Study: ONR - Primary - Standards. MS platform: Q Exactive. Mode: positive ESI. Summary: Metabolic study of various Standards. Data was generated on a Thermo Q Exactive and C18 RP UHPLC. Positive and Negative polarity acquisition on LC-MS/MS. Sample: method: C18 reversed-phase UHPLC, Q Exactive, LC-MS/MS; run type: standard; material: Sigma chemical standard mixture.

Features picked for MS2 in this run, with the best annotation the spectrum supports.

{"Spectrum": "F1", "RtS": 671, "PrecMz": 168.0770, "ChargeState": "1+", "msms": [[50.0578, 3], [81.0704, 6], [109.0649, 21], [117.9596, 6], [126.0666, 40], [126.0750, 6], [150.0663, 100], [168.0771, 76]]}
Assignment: Likely formula C7H9N3O2 ([M+H]+, ion C7H10N3O2+). Estimated probability 0.94.
Peaks:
  81.0704: C6H9+ (CHN3O2 lost)
  126.0666: C5H8N3O+ (C2H2O lost)
  150.0663: C7H8N3O+ (H2O lost)
  168.0771: precursor

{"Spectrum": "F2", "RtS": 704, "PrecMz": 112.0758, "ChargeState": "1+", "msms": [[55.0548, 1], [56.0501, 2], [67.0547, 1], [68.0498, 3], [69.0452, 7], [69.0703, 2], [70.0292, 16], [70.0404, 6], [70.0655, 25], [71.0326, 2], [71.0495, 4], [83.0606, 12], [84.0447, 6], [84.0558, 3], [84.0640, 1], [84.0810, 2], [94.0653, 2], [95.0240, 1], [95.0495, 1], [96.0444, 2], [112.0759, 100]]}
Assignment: Likely formula C6H9NO ([M+H]+, ion C6H10NO+). Estimated probability 0.96.
Candidates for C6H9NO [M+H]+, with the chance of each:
  0.08 N-Vinyl-2-pyrrolidone, C=CN1CCCC1=O
  0.05 2-methyl-3,5-dihydro-2H-pyridin-4-one, CC1CC(=O)CC=N1
  0.04 Cc1nc(C)c(C)o1
  0.03 4-[(E)-prop-1-enyl]azetidin-2-one, CC=CC1CC(=O)N1
  0.80 other
Peaks:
  56.0501: C3H6N+ (C3H4O lost)
  67.0547: C5H7+ (CH3NO lost)
  68.0498: C4H6N+ (C2H4O lost)
  69.0703: C5H9+ (HNCO lost)
  70.0292: C3H4NO+ (C3H6 lost)
  70.0655: C4H8N+ (C2H2O lost)
  71.0495: C4H7O+ (C2H3N lost)
  84.0447: C4H6NO+ (C2H4 lost)
  84.0810: C5H10N+ (CO lost)
  94.0653: C6H8N+ (H2O lost)
  95.0495: C6H7O+ (NH3 lost)
  96.0444: C5H6NO+ (CH4 lost)
  112.0759: precursor

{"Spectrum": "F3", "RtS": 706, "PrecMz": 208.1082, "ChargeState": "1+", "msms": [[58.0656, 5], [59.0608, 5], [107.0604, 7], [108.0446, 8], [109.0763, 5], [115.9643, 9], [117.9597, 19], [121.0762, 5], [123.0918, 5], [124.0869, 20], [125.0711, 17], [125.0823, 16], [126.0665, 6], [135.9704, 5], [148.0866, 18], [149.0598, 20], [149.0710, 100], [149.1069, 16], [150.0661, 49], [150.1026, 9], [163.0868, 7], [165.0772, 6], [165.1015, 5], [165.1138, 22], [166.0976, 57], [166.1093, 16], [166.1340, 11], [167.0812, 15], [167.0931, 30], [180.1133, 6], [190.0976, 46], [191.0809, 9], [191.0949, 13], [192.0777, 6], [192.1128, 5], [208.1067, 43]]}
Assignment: Likely formula C10H13N3O2 ([M+H]+, ion C10H14N3O2+). Estimated probability 0.82.
Peaks:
  58.0656: C3H8N+
  59.0608: C2H7N2+
  107.0604: C6H7N2+
  108.0446: C6H6NO+
  109.0763: C6H9N2+ (C4H5NO2 lost)
  121.0762: C7H9N2+ (C3H5NO2 lost)
  123.0918: C7H11N2+ (C3H3NO2 lost)
  124.0869: C6H10N3+ (C4H4O2 lost)
  125.0711: C6H9N2O+ (C4H5NO lost)
  126.0665: C5H8N3O+ (C5H6O lost)
  148.0866: C8H10N3+ (C2H4O2 lost)
  149.0598: C9H9O2+ (CH5N3 lost)
  149.0710: C8H9N2O+ (C2H5NO lost)
  149.1069: C9H13N2+ (CHNO2 lost)
  150.0661: C7H8N3O+ (C3H6O lost)
  150.1026: C8H12N3+ (C2H2O2 lost)
  163.0868: C9H11N2O+ (CH3NO lost)
  165.1015: C9H13N2O+ (HNCO lost)
  166.0976: C8H12N3O+ (C2H2O lost)
  166.1093: C9H14N2O+•
  167.0812: C8H11N2O2+ (C2H3N lost)
  167.0931: C9H13NO2+•
  180.1133: C9H14N3O+ (CO lost)
  190.0976: C10H12N3O+ (H2O lost)
  191.0809: C10H11N2O2+ (NH3 lost)
  192.0777: C9H10N3O2+ (CH4 lost)
  208.1067: precursor
